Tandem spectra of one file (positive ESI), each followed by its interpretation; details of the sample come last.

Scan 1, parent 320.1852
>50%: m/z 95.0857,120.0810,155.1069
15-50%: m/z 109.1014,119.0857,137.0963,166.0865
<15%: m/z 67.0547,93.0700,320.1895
The ion is C18H26NO4+. RT = 4.9 min.
Peak formulas, by exact mass: m/z 67.0547 C5H7+; m/z 93.0700 C7H9+; m/z 95.0857 C7H11+; m/z 109.1014 C8H13+; m/z 119.0857 C9H11+; m/z 120.0810 C8H10N+; m/z 137.0963 C9H13O+ (C9H13NO3 lost); m/z 155.1069 C9H15O2+ (C9H11NO2 lost); m/z 166.0865 C9H12NO2+ (C9H14O2 lost); m/z 320.1895 C18H26NO4+ (precursor)

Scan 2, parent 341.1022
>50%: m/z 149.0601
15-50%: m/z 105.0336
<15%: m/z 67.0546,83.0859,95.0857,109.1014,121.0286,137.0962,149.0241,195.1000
The ion is C19H17O6+. RT = 4.9 min.
Peak formulas, by exact mass: m/z 67.0546 C5H7+; m/z 95.0857 C7H11+; m/z 105.0336 C7H5O+; m/z 121.0286 C7H5O2+; m/z 149.0241 C8H5O3+ (C11H12O3 lost); m/z 149.0601 C9H9O2+ (C10H8O4 lost)

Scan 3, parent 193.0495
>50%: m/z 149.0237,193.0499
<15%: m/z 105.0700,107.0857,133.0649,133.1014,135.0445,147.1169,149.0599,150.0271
The ion is C10H9O4+. RT = 4.9 min.
Possible structures (probability): 0.14 4-[(2-hydroxyethoxy)carbonyl]benzoic acid, O=C(O)c1ccc(C(=O)OCCO)cc1 as [M+H-H2O]+; 0.09 3,4-dihydro-2,5-benzodioxocine-1,6-dione, O=C1OCCOC(=O)c2ccccc21 as [M+H]+; 0.07 3,6-dioxabicyclo[6.3.1]dodeca-1(12),8,10-triene-2,7-dione, O=C1OCCOC(=O)c2cccc1c2 as [M+H]+; 0.05 3,6-dioxabicyclo[6.2.2]dodeca-1(10),8,11-triene-2,7-dione, O=C1OCCOC(=O)c2ccc1cc2 as [M+H]+; 0.65 other
Peak formulas, by exact mass: m/z 105.0700 C8H9+ (C2O4 lost); m/z 149.0237 C8H5O3+ (C2H4O lost); m/z 193.0499 C10H9O4+ (precursor)

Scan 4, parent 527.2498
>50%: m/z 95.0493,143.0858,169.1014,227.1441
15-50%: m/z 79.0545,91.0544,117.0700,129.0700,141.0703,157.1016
The ion is C26H39O11+. RT = 5.0 min.
Peak formulas, by exact mass: m/z 79.0545 C6H7+; m/z 91.0544 C7H7+; m/z 95.0493 C6H7O+; m/z 117.0700 C9H9+; m/z 129.0700 C10H9+; m/z 141.0703 C11H9+; m/z 143.0858 C11H11+; m/z 157.1016 C12H13+; m/z 169.1014 C13H13+; m/z 227.1441 C16H19O+

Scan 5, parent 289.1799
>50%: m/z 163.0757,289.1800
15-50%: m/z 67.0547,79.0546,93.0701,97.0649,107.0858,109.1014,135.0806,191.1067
The ion is C18H25O3+. RT = 5.0 min.
Peak formulas, by exact mass: m/z 67.0547 C5H7+; m/z 79.0546 C6H7+; m/z 93.0701 C7H9+ (C11H16O3 lost); m/z 97.0649 C6H9O+ (C12H16O2 lost); m/z 107.0858 C8H11+ (C10H14O3 lost); m/z 109.1014 C8H13+ (C10H12O3 lost); m/z 135.0806 C9H11O+ (C9H14O2 lost); m/z 163.0757 C10H11O2+ (C8H14O lost); m/z 191.1067 C12H15O2+ (C6H10O lost); m/z 289.1800 C18H25O3+ (precursor)

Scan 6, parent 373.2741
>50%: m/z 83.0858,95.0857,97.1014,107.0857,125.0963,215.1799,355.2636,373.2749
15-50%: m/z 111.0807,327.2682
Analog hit: 8-hydroxy-8-(3-octyloxiran-2-yl)octanoic acid | CCCCCCCCC1OC1C(O)CCCCCCC(=O)O | [M+H-H2O]+ | delta +76.0313 | +C6H4. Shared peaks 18, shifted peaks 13. Ion formula C24H37O3+. The formula is firmer than the structure. RT = 5.1 min.
Peak formulas, by exact mass: m/z 83.0858 C6H11+; m/z 95.0857 C7H11+; m/z 97.1014 C7H13+; m/z 107.0857 C8H11+; m/z 111.0807 C7H11O+; m/z 125.0963 C8H13O+; m/z 327.2682 C23H35O+ (CH2O2 lost); m/z 355.2636 C24H35O2+ (H2O lost); m/z 373.2749 C24H37O3+ (precursor)

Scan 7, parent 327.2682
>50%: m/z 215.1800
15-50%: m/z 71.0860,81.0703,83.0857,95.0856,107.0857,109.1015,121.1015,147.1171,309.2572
Best ion formula, uncertain: C23H35O+. RT = 5.1 min.
Peak formulas, by exact mass: m/z 71.0860 C5H11+; m/z 81.0703 C6H9+; m/z 83.0857 C6H11+; m/z 95.0856 C7H11+; m/z 107.0857 C8H11+; m/z 109.1015 C8H13+; m/z 121.1015 C9H13+; m/z 147.1171 C11H15+ (C12H20O lost); m/z 215.1800 C16H23+ (C7H12O lost); m/z 309.2572 C23H33+ (H2O lost)

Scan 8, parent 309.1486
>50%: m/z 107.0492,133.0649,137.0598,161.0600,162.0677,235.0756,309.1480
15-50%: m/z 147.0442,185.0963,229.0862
The ion is C20H21O3+. RT = 5.1 min.
Peak formulas, by exact mass: m/z 107.0492 C7H7O+; m/z 133.0649 C9H9O+ (C11H12O2 lost); m/z 137.0598 C8H9O2+ (C12H12O lost); m/z 147.0442 C9H7O2+ (C11H14O lost); m/z 161.0600 C10H9O2+ (C10H12O lost); m/z 162.0677 C10H10O2+•; m/z 185.0963 C13H13O+ (C7H8O2 lost); m/z 229.0862 C14H13O3+ (C6H8 lost); m/z 235.0756 C16H11O2+ (C4H10O lost); m/z 309.1480 C20H21O3+ (precursor)

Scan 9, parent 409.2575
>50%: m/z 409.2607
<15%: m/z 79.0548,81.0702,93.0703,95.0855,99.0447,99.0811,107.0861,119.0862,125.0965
Best ion formula, uncertain: C23H37O6+. Another ion of the same compound would help confirm this. RT = 5.2 min.
Peak formulas, by exact mass: m/z 79.0548 C6H7+; m/z 81.0702 C6H9+; m/z 93.0703 C7H9+; m/z 95.0855 C7H11+; m/z 99.0447 C5H7O2+; m/z 99.0811 C6H11O+; m/z 107.0861 C8H11+; m/z 119.0862 C9H11+; m/z 125.0965 C8H13O+; m/z 409.2607 C23H37O6+ (precursor)

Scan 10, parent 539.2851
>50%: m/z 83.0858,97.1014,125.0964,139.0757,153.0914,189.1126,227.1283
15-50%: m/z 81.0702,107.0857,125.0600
The ion is C28H43O10+. RT = 5.2 min.
Peak formulas, by exact mass: m/z 81.0702 C6H9+; m/z 83.0858 C6H11+; m/z 97.1014 C7H13+; m/z 107.0857 C8H11+; m/z 125.0600 C7H9O2+; m/z 125.0964 C8H13O+; m/z 139.0757 C8H11O2+; m/z 153.0914 C9H13O2+; m/z 189.1126 C9H17O4+; m/z 227.1283 C12H19O4+

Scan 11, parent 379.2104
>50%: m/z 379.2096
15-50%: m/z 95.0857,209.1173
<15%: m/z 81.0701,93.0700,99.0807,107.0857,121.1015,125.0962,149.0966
No annotation. RT = 5.2 min

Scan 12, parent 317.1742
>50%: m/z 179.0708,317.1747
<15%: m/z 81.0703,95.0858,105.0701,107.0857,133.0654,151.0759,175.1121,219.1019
Likely formula C19H24O4 ([M+H]+, ion C19H25O4+). RT = 5.3 min.
Peak formulas, by exact mass: m/z 81.0703 C6H9+; m/z 95.0858 C7H11+; m/z 105.0701 C8H9+; m/z 107.0857 C8H11+; m/z 133.0654 C9H9O+ (C10H16O3 lost); m/z 151.0759 C9H11O2+ (C10H14O2 lost); m/z 175.1121 C12H15O+ (C7H10O3 lost); m/z 179.0708 C10H11O3+ (C9H14O lost); m/z 219.1019 C13H15O3+ (C6H10O lost); m/z 317.1747 C19H25O4+ (precursor)

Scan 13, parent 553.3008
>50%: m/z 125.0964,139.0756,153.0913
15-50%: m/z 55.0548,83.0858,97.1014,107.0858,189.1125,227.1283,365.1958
Best ion formula, uncertain: C29H45O10+. Another ion of the same compound would help confirm this. RT = 5.4 min.
Peak formulas, by exact mass: m/z 55.0548 C4H7+; m/z 83.0858 C6H11+; m/z 97.1014 C7H13+; m/z 107.0858 C8H11+; m/z 125.0964 C8H13O+; m/z 139.0756 C8H11O2+; m/z 153.0913 C9H13O2+; m/z 189.1125 C9H17O4+; m/z 227.1283 C12H19O4+; m/z 365.1958 C20H29O6+ (C9H16O4 lost)

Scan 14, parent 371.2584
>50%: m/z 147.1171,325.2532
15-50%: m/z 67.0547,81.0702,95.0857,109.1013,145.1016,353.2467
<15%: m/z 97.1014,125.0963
The ion is C24H35O3+. RT = 5.5 min.
Peak formulas, by exact mass: m/z 67.0547 C5H7+; m/z 81.0702 C6H9+; m/z 95.0857 C7H11+; m/z 97.1014 C7H13+; m/z 109.1013 C8H13+; m/z 125.0963 C8H13O+; m/z 145.1016 C11H13+; m/z 147.1171 C11H15+; m/z 325.2532 C23H33O+ (CH2O2 lost); m/z 353.2467 C24H33O2+ (H2O lost)

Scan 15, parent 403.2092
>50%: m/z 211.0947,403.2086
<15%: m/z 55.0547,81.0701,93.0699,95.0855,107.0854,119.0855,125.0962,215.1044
Likely formula C21H32O6 ([M+Na]+, ion C21H32NaO6+). RT = 5.5 min.
Peak formulas, by exact mass: m/z 55.0547 C4H7+; m/z 81.0701 C6H9+; m/z 93.0699 C7H9+; m/z 95.0855 C7H11+; m/z 107.0854 C8H11+; m/z 119.0855 C9H11+; m/z 125.0962 C8H13O+; m/z 211.0947 C9H16NaO4+ (C12H16O2 lost); m/z 215.1044 C12H16NaO2+ (C9H16O4 lost); m/z 403.2086 C21H32NaO6+ (precursor)

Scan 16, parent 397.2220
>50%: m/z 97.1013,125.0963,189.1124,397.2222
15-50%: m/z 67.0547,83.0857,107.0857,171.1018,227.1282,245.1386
Best ion formula, uncertain: C21H33O7+. Another ion of the same compound would help confirm this. RT = 5.6 min.
Peak formulas, by exact mass: m/z 67.0547 C5H7+; m/z 83.0857 C6H11+; m/z 97.1013 C7H13+; m/z 107.0857 C8H11+; m/z 125.0963 C8H13O+; m/z 171.1018 C9H15O3+; m/z 189.1124 C9H17O4+; m/z 227.1282 C12H19O4+ (C9H14O3 lost); m/z 245.1386 C12H21O5+ (C9H12O2 lost); m/z 397.2222 C21H33O7+ (precursor)

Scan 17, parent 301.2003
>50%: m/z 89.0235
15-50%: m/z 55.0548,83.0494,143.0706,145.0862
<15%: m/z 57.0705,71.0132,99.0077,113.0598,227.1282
The ion is C16H29O5+. RT = 5.6 min.
Possible structures for C16H28O5 [M+H]+ (probability): 0.07 C=C(C)COC(CC(=O)OCCCC)C(=O)OCCCC (in silico); 0.03 C=CCCOC(CC(=O)OCCCC)C(=O)OCCCC (in silico); 0.90 other
Peak formulas, by exact mass: m/z 55.0548 C4H7+; m/z 57.0705 C4H9+; m/z 71.0132 C3H3O2+; m/z 83.0494 C5H7O+; m/z 89.0235 C3H5O3+; m/z 113.0598 C6H9O2+ (C10H20O3 lost); m/z 143.0706 C7H11O3+ (C9H18O2 lost); m/z 145.0862 C7H13O3+ (C9H16O2 lost)

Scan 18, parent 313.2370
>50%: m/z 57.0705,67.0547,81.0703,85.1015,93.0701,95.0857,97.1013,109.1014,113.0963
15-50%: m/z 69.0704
The ion is C18H33O4+. RT = 5.7 min.
Peak formulas, by exact mass: m/z 57.0705 C4H9+; m/z 67.0547 C5H7+; m/z 69.0704 C5H9+; m/z 81.0703 C6H9+; m/z 85.1015 C6H13+; m/z 93.0701 C7H9+; m/z 95.0857 C7H11+; m/z 97.1013 C7H13+; m/z 109.1014 C8H13+; m/z 113.0963 C7H13O+

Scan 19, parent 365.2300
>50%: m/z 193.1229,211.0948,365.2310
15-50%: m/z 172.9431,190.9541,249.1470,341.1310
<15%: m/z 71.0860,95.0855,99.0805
The ion is C19H34NaO5+. Another ion of the same compound would help confirm this. RT = 5.7 min.
Peak formulas, by exact mass: m/z 71.0860 C5H11+; m/z 95.0855 C7H11+; m/z 99.0805 C6H11O+; m/z 193.1229 C12H17O2+ (C7H17NaO3 lost); m/z 211.0948 C9H16NaO4+ (C10H18O lost); m/z 249.1470 C13H22NaO3+ (C6H12O2 lost); m/z 365.2310 C19H34NaO5+ (precursor)

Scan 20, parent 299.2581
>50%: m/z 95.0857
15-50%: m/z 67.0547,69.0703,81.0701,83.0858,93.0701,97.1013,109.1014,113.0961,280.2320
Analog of FA 18:2; mass difference +18.0106, +H2O. 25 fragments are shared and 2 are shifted. Ion formula C18H35O3+. Treat the relationship as a lead only. RT = 5.7 min.
Peak formulas, by exact mass: m/z 67.0547 C5H7+; m/z 69.0703 C5H9+; m/z 81.0701 C6H9+; m/z 83.0858 C6H11+; m/z 93.0701 C7H9+; m/z 95.0857 C7H11+; m/z 97.1013 C7H13+; m/z 109.1014 C8H13+ (C10H22O3 lost); m/z 113.0961 C7H13O+ (C11H22O2 lost)

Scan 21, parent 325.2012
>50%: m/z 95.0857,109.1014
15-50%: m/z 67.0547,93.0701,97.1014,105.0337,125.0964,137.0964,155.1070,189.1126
Best ion formula, uncertain: C18H29O5+. RT = 5.7 min.
Peak formulas, by exact mass: m/z 67.0547 C5H7+; m/z 93.0701 C7H9+; m/z 95.0857 C7H11+; m/z 97.1014 C7H13+; m/z 105.0337 C7H5O+; m/z 109.1014 C8H13+; m/z 125.0964 C8H13O+; m/z 137.0964 C9H13O+ (C9H16O4 lost); m/z 155.1070 C9H15O2+ (C9H14O3 lost); m/z 189.1126 C9H17O4+ (C9H12O lost)

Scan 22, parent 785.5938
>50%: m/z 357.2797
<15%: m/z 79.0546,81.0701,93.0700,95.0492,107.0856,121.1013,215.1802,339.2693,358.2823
The ion is C48H81O8+. RT = 5.8 min.
Peak formulas, by exact mass: m/z 79.0546 C6H7+; m/z 81.0701 C6H9+; m/z 93.0700 C7H9+; m/z 95.0492 C6H7O+; m/z 107.0856 C8H11+; m/z 121.1013 C9H13+; m/z 215.1802 C16H23+; m/z 339.2693 C24H35O+; m/z 357.2797 C24H37O2+

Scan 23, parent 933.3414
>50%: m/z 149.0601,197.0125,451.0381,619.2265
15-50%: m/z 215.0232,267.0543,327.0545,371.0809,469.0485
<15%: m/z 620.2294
Not annotated. RT = 5.8 min

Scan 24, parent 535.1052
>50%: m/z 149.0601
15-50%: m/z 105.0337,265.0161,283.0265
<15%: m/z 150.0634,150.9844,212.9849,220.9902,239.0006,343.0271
No confident match or formula. RT = 5.8 min

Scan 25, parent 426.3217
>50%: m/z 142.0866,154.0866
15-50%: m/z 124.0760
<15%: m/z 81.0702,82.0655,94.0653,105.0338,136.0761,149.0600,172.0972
Best ion formula, uncertain: C24H44NO5+. RT = 5.8 min.
Peak formulas, by exact mass: m/z 81.0702 C6H9+; m/z 82.0655 C5H8N+; m/z 94.0653 C6H8N+; m/z 105.0338 C7H5O+; m/z 124.0760 C7H10NO+; m/z 136.0761 C8H10NO+; m/z 142.0866 C7H12NO2+; m/z 149.0600 C9H9O2+; m/z 154.0866 C8H12NO2+; m/z 172.0972 C8H14NO3+

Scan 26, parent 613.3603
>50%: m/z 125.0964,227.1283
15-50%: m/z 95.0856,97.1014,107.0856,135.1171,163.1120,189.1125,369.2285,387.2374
Likely formula C32H52O11 ([M+H]+, ion C32H53O11+). RT = 5.9 min.
Peak formulas, by exact mass: m/z 95.0856 C7H11+; m/z 97.1014 C7H13+; m/z 107.0856 C8H11+; m/z 125.0964 C8H13O+; m/z 135.1171 C10H15+; m/z 163.1120 C11H15O+; m/z 189.1125 C9H17O4+; m/z 227.1283 C12H19O4+; m/z 369.2285 C20H33O6+; m/z 387.2374 C20H35O7+

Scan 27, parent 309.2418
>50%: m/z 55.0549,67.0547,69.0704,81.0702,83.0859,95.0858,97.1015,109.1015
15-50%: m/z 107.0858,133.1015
The ion is C19H33O3+. RT = 5.9 min.
Peak formulas, by exact mass: m/z 55.0549 C4H7+; m/z 67.0547 C5H7+; m/z 69.0704 C5H9+; m/z 81.0702 C6H9+; m/z 83.0859 C6H11+; m/z 95.0858 C7H11+; m/z 97.1015 C7H13+; m/z 107.0858 C8H11+; m/z 109.1015 C8H13+; m/z 133.1015 C10H13+ (C9H20O3 lost)

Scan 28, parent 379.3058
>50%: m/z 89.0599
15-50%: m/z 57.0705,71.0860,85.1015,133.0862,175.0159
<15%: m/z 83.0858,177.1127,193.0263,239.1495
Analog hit: Laureth-5 | CCCCCCCCCCCCOCCOCCOCCOCCOCCO | [M+H]+ | delta -28.0313 | -C2H4. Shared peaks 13, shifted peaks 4. Ion C20H43O6+, neutral C20H42O6. Suggests C2H4 fewer (chain two carbons shorter). Treat the relationship as a lead only. RT = 6.1 min.
Peak formulas, by exact mass: m/z 57.0705 C4H9+; m/z 71.0860 C5H11+; m/z 83.0858 C6H11+; m/z 85.1015 C6H13+; m/z 89.0599 C4H9O2+; m/z 133.0862 C6H13O3+; m/z 177.1127 C8H17O4+; m/z 239.1495 C10H23O6+ (C10H20 lost)

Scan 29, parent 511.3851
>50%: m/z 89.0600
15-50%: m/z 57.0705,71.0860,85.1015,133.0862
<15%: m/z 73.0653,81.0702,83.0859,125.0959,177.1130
Likely formula C26H54O9 ([M+H]+, ion C26H55O9+). RT = 6.1 min.
Possible structures for C26H54O9 [M+H]+ (probability): 0.43 CCCCCCCCCCOCCOCCOCCOCCOCCOCCOCCOCCO; 0.57 other
Peak formulas, by exact mass: m/z 57.0705 C4H9+; m/z 71.0860 C5H11+; m/z 73.0653 C4H9O+; m/z 81.0702 C6H9+; m/z 83.0859 C6H11+; m/z 85.1015 C6H13+; m/z 89.0600 C4H9O2+; m/z 125.0959 C8H13O+; m/z 133.0862 C6H13O3+; m/z 177.1130 C8H17O4+

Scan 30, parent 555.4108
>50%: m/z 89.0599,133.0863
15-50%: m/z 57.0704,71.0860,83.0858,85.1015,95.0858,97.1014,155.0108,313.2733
Likely formula C28H58O10 ([M+H]+, ion C28H59O10+). RT = 6.1 min.
Possible structures for C28H58O10 [M+H]+ (probability): 0.52 CCCCCCCCCCOCCOCCOCCOCCOCCOCCOCCOCCOCCO; 0.06 CC(C)CCCCCCCOCCOCCOCCOCCOCCOCCOCCOCCOCCO; 0.42 other
Peak formulas, by exact mass: m/z 57.0704 C4H9+; m/z 71.0860 C5H11+; m/z 83.0858 C6H11+; m/z 85.1015 C6H13+; m/z 89.0599 C4H9O2+; m/z 95.0858 C7H11+; m/z 97.1014 C7H13+; m/z 133.0863 C6H13O3+

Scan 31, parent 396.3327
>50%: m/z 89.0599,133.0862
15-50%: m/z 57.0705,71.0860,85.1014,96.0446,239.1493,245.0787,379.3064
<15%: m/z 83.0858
Likely formula C20H42O6 ([M+NH4]+, ion C20H46NO6+). Class: Organooxygen compounds. RT = 6.1 min.
Possible structures for C20H42O6 [M+NH4]+ (probability): 0.52 2-[2-[2-[2-(2-decoxyethoxy)ethoxy]ethoxy]ethoxy]ethanol, CCCCCCCCCCOCCOCCOCCOCCOCCO; 0.06 CCCCC(C)CCCCOCCOCCOCCOCCOCCO; 0.05 CCCCCCC(C)CCOCCOCCOCCOCCOCCO; 0.04 CC(C)CCCCCCCOCCOCCOCCOCCOCCO; 0.04 CCCCCC(C)CCCOCCOCCOCCOCCOCCO; 0.29 other
Peak formulas, by exact mass: m/z 57.0705 C4H9+; m/z 71.0860 C5H11+; m/z 83.0858 C6H11+; m/z 85.1014 C6H13+; m/z 89.0599 C4H9O2+; m/z 133.0862 C6H13O3+; m/z 239.1493 C10H23O6+ (C10H23N lost); m/z 379.3064 C20H43O6+ (NH3 lost)

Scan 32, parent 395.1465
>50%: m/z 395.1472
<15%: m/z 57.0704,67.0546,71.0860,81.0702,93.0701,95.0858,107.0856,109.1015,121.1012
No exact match. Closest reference: Gibberellin A4&A7, C=C1CC23CC1CCC2C12C=CC(O)C(C)(C(=O)O1)C2C3C(=O)O ([M+Na]+ 353.1359), shifted by +42.0106 (+C2H2O). 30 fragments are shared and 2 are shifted. So [M+Na]+ of C21H24O6. The link is tentative. RT = 6.2 min.
Peak formulas, by exact mass: m/z 57.0704 C4H9+; m/z 67.0546 C5H7+; m/z 71.0860 C5H11+; m/z 81.0702 C6H9+; m/z 93.0701 C7H9+; m/z 95.0858 C7H11+; m/z 107.0856 C8H11+; m/z 109.1015 C8H13+; m/z 121.1012 C9H13+; m/z 395.1472 C21H24NaO6+ (precursor)

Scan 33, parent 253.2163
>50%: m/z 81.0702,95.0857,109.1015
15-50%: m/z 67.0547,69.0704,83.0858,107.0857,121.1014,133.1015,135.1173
The ion is C16H29O2+. RT = 6.3 min.
Peak formulas, by exact mass: m/z 67.0547 C5H7+ (C11H22O2 lost); m/z 69.0704 C5H9+ (C11H20O2 lost); m/z 81.0702 C6H9+ (C10H20O2 lost); m/z 83.0858 C6H11+ (C10H18O2 lost); m/z 95.0857 C7H11+ (C9H18O2 lost); m/z 107.0857 C8H11+ (C8H18O2 lost); m/z 109.1015 C8H13+ (C8H16O2 lost); m/z 121.1014 C9H13+ (C7H16O2 lost); m/z 133.1015 C10H13+ (C6H16O2 lost); m/z 135.1173 C10H15+ (C6H14O2 lost)

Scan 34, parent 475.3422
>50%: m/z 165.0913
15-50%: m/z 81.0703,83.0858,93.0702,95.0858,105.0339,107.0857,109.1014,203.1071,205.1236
The ion is C29H47O5+. RT = 6.3 min.
Peak formulas, by exact mass: m/z 81.0703 C6H9+; m/z 83.0858 C6H11+; m/z 93.0702 C7H9+; m/z 95.0858 C7H11+; m/z 105.0339 C7H5O+; m/z 107.0857 C8H11+; m/z 109.1014 C8H13+; m/z 165.0913 C10H13O2+; m/z 203.1071 C13H15O2+; m/z 205.1236 C13H17O2+

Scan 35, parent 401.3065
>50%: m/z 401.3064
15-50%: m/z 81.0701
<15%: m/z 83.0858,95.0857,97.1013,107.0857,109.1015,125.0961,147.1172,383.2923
Best ion formula, uncertain: C26H41O3+. RT = 6.4 min.
Possible structures for C26H40O3 [M+H]+ (probability): 0.21 Inecalcitol, CC(CC#CC(C)(C)O)C1CCC2C(=CC=C3CC(O)CC(O)C3)CCCC21C; 0.05 CCC(=O)CCC(C)C1CCC2C3C(=O)C=C4CC(O)CCC4(C)C3CCC12C (in silico); 0.05 CC(=O)C(C)CC(C)C1CCC2C3C(=O)CC4CC(=O)CCC4(C)C3CCC12C; 0.04 CC=C1C(=O)C2C(CCC3(C)C(C(C)CCC=O)CCC23)C2(C)CCC(O)CC12; 0.65 other
Peak formulas, by exact mass: m/z 81.0701 C6H9+; m/z 83.0858 C6H11+; m/z 95.0857 C7H11+; m/z 97.1013 C7H13+; m/z 107.0857 C8H11+; m/z 109.1015 C8H13+; m/z 125.0961 C8H13O+; m/z 147.1172 C11H15+; m/z 401.3064 C26H41O3+ (precursor)

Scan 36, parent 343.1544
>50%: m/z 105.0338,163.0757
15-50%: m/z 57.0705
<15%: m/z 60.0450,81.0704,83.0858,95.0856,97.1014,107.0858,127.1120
The ion is C20H23O5+. RT = 6.4 min.
Peak formulas, by exact mass: m/z 57.0705 C4H9+; m/z 81.0704 C6H9+; m/z 83.0858 C6H11+; m/z 95.0856 C7H11+; m/z 97.1014 C7H13+; m/z 105.0338 C7H5O+; m/z 107.0858 C8H11+; m/z 127.1120 C8H15O+; m/z 163.0757 C10H11O2+ (C10H12O3 lost)

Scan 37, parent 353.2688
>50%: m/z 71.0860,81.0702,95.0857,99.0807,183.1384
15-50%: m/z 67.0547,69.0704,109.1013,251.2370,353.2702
The ion is C21H37O4+. RT = 6.4 min.
Peak formulas, by exact mass: m/z 67.0547 C5H7+; m/z 69.0704 C5H9+; m/z 71.0860 C5H11+; m/z 81.0702 C6H9+; m/z 95.0857 C7H11+; m/z 99.0807 C6H11O+; m/z 109.1013 C8H13+; m/z 183.1384 C11H19O2+ (C10H18O2 lost); m/z 251.2370 C17H31O+ (C4H6O3 lost); m/z 353.2702 C21H37O4+ (precursor)

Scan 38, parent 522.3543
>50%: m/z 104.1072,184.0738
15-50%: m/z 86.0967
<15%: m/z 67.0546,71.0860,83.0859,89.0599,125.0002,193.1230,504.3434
Level 3: LPC 18:1 | C26H52NO7P | [M+H]+. RT = 6.4 min.
Peak formulas, by exact mass: m/z 67.0546 C5H7+; m/z 71.0860 C5H11+; m/z 83.0859 C6H11+; m/z 86.0967 C5H12N+; m/z 104.1072 C5H14NO+; m/z 125.0002 C2H6O4P+; m/z 184.0738 C5H15NO4P+; m/z 193.1230 C12H17O2+

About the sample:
Source: Homo sapiens
Instrument: Q Exactive
Material: feces
Method: C18 RP-UHPLC Q Exactive positive
Swab type: S2
Extract: 90% methanol
Project: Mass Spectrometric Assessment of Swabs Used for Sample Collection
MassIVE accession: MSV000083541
